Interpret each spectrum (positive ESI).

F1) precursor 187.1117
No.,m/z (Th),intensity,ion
1,55.0547,1,
2,57.0703,1,
3,67.0545,5,C5H7+
4,81.0700,12,C6H9+
5,83.0857,1,
6,85.0648,1,
7,88.0215,4,
8,91.0540,4,C7H7+ (C6H8O lost)
9,93.0699,1,
10,95.0854,11,C7H11+ (C6H4O lost)
11,97.0647,33,C6H9O+ (C7H6 lost)
12,98.0684,2,
13,99.0808,1,
14,105.0698,6,C8H9+ (C5H6O lost)
15,117.0699,4,C9H9+ (C4H6O lost)
16,119.0855,2,C9H11+ (C4H4O lost)
17,123.0799,9,C8H11O+ (C5H4 lost)
18,129.0694,2,C10H9+ (C3H6O lost)
19,131.0855,14,C10H11+ (C3H4O lost)
20,141.0693,2,C11H9+ (C2H6O lost)
21,141.0910,26,
22,143.0856,2,C11H11+ (C2H4O lost)
23,145.0649,15,C10H9O+ (C3H6 lost)
24,145.1010,21,C11H13+ (C2H2O lost)
25,152.0307,2,
26,154.0772,1,
27,155.0849,1,
28,157.1006,1,
29,158.0718,2,
30,159.0804,15,C11H11O+ (C2H4 lost)
31,159.1167,17,C12H15+ (CO lost)
32,169.1008,4,C13H13+ (H2O lost)
33,172.0880,4,C12H12O+•
34,185.0960,2,
35,187.1116,100,C13H15O+ (precursor)
-> The ion is C13H15O+. Observed at 4.8 min.

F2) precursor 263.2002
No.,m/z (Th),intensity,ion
1,67.0546,40,C5H7+
2,69.0702,11,C5H9+
3,79.0544,28,C6H7+
4,81.0700,38,C6H9+
5,93.0698,49,C7H9+
6,95.0489,22,C6H7O+
7,95.0856,38,C7H11+
8,99.0439,20,C5H7O2+
9,105.0700,32,C8H9+
10,107.0856,45,C8H11+
11,109.0647,21,C7H9O+
12,109.1012,27,C8H13+
13,111.0804,19,C7H11O+
14,119.0857,25,C9H11+
15,121.1012,58,C9H13+
16,125.0960,19,C8H13O+
17,133.0645,11,C9H9O+
18,133.1014,28,C10H13+
19,135.0801,46,C9H11O+
20,135.1167,39,C10H15+
21,137.0961,22,C9H13O+
22,145.1015,19,C11H13+
23,147.1170,27,C11H15+
24,149.0961,21,C10H13O+
25,151.0751,17,C9H11O2+
26,159.1170,19,C12H15+
27,161.0965,18,C11H13O+
28,163.1117,30,C11H15O+
29,165.0912,34,C10H13O2+ (C7H14 lost)
30,165.1276,17,C11H17O+ (C6H10O lost)
31,175.1119,24,C12H15O+ (C5H12O lost)
32,217.1593,20,C15H21O+ (C2H6O lost)
33,243.1073,23,
34,245.1178,17,
35,245.1530,30,
36,263.2003,100,C17H27O2+ (precursor)
-> The ion is C17H27O2+. Observed at 4.9 min.

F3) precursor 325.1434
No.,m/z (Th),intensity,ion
1,55.0183,13,C3H3O+
2,67.0545,10,C5H7+
3,69.0700,8,C5H9+
4,71.0493,8,C4H7O+
5,71.0858,8,C5H11+
6,81.0700,13,C6H9+
7,85.0648,28,C5H9O+
8,91.0542,7,C7H7+
9,93.0697,12,C7H9+
10,95.0856,20,C7H11+
11,97.0648,10,C6H9O+
12,99.0441,7,C5H7O2+
13,99.0804,9,C6H11O+
14,107.0856,10,C8H11+
15,109.0648,9,C7H9O+
16,109.1014,23,C8H13+
17,119.0853,7,C9H11+
18,121.1011,4,C9H13+
19,123.0802,9,C8H11O+
20,125.0959,10,C8H13O+
21,133.1010,6,C10H13+
22,135.0804,6,C9H11O+
23,137.0596,7,C8H9O2+
24,137.0960,9,C9H13O+
25,151.0753,8,C9H11O2+
26,155.1066,8,C9H15O2+
27,163.1117,6,C11H15O+
28,198.0680,7,
29,213.0906,59,C14H13O2+
30,235.0751,14,C16H11O2+ (C4H10O2 lost)
31,255.1006,16,C16H15O3+ (C4H6O lost)
32,267.1011,100,C17H15O3+ (C3H6O lost)
33,268.1051,8,
34,293.0803,8,
35,307.1898,9,
36,325.1415,76,C20H21O4+ (precursor)
-> Likely formula C20H20O4 ([M+H]+, ion C20H21O4+). Observed at 4.9 min.

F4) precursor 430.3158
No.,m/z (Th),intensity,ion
1,55.0546,14,C4H7+
2,69.0702,14,C5H9+
3,71.0493,14,C4H7O+
4,81.0700,26,C6H9+
5,83.0855,21,C6H11+
6,93.0698,22,C7H9+
7,95.0854,21,C7H11+
8,97.0649,12,C6H9O+
9,97.1012,30,C7H13+
10,99.0437,20,C5H7O2+
11,107.0854,24,C8H11+
12,109.0646,12,C7H9O+
13,109.1012,17,C8H13+
14,111.0802,14,C7H11O+
15,121.1011,28,C9H13+
16,123.0803,16,C8H11O+
17,125.0960,100,C8H13O+
18,127.1116,20,C8H15O+
19,133.1011,16,C10H13+
20,135.0804,14,C9H11O+
21,135.1168,15,C10H15+
22,139.1111,16,C9H15O+
23,149.0967,17,C10H13O+
24,151.1116,14,C10H15O+
25,155.1066,16,C9H15O2+
26,163.1116,16,C11H15O+
27,165.1275,13,C11H17O+
28,189.1116,16,C9H17O4+
29,189.1274,11,C13H17O+
30,193.1588,10,C13H21O+
31,203.1272,11,C10H19O4+
32,207.1380,11,C13H19O2+
33,221.1531,14,C14H21O2+
34,359.2577,13,C23H35O3+ (H9NO3 lost)
35,377.2702,30,
36,395.2788,26,C23H39O5+ (H2O + NH3 lost)
-> Likely formula C23H40O6 ([M+NH4]+, ion C23H44NO6+). Observed at 4.9 min.

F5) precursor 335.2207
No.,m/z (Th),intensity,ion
1,69.0339,5,C4H5O+
2,71.0857,9,C5H11+
3,79.0542,5,C6H7+
4,81.0702,9,C6H9+
5,93.0700,15,C7H9+
6,95.0489,7,C6H7O+
7,95.0855,18,C7H11+
8,97.0647,4,C6H9O+
9,99.0439,15,C5H7O2+
10,105.0698,8,C8H9+
11,107.0852,16,C8H11+
12,109.0647,9,C7H9O+
13,109.1013,5,C8H13+
14,111.0803,9,C7H11O+
15,119.0854,10,C9H11+
16,121.0650,18,C8H9O+
17,121.1013,12,C9H13+
18,123.0804,18,C8H11O+
19,125.0599,5,C7H9O2+
20,125.0960,17,C8H13O+
21,131.0855,7,C10H11+
22,133.1010,11,C10H13+
23,135.0805,8,C9H11O+
24,145.1008,7,C11H13+
25,147.1167,9,C11H15+
26,149.0959,13,C10H13O+
27,151.1118,9,C10H15O+
28,161.0958,7,C11H13O+
29,163.1115,11,C11H15O+
30,165.1274,5,C11H17O+
31,179.1062,7,C11H15O2+
32,207.1385,5,C13H19O2+
33,299.2006,9,C20H27O2+ (2 H2O lost)
34,317.1738,8,
35,317.2104,21,C20H29O3+ (H2O lost)
36,335.2197,100,C20H31O4+ (precursor)
-> The ion is C20H31O4+. Observed at 4.9 min.

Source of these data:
Organism: Homo sapiens
Instrument: Q Exactive
Material: stool
Time: visit 2
Extract: ethanol-water (9:1)
Treatment: baseline (normal sleep)
Method: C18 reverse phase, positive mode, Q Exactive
Dataset: ONR Primary - Stool
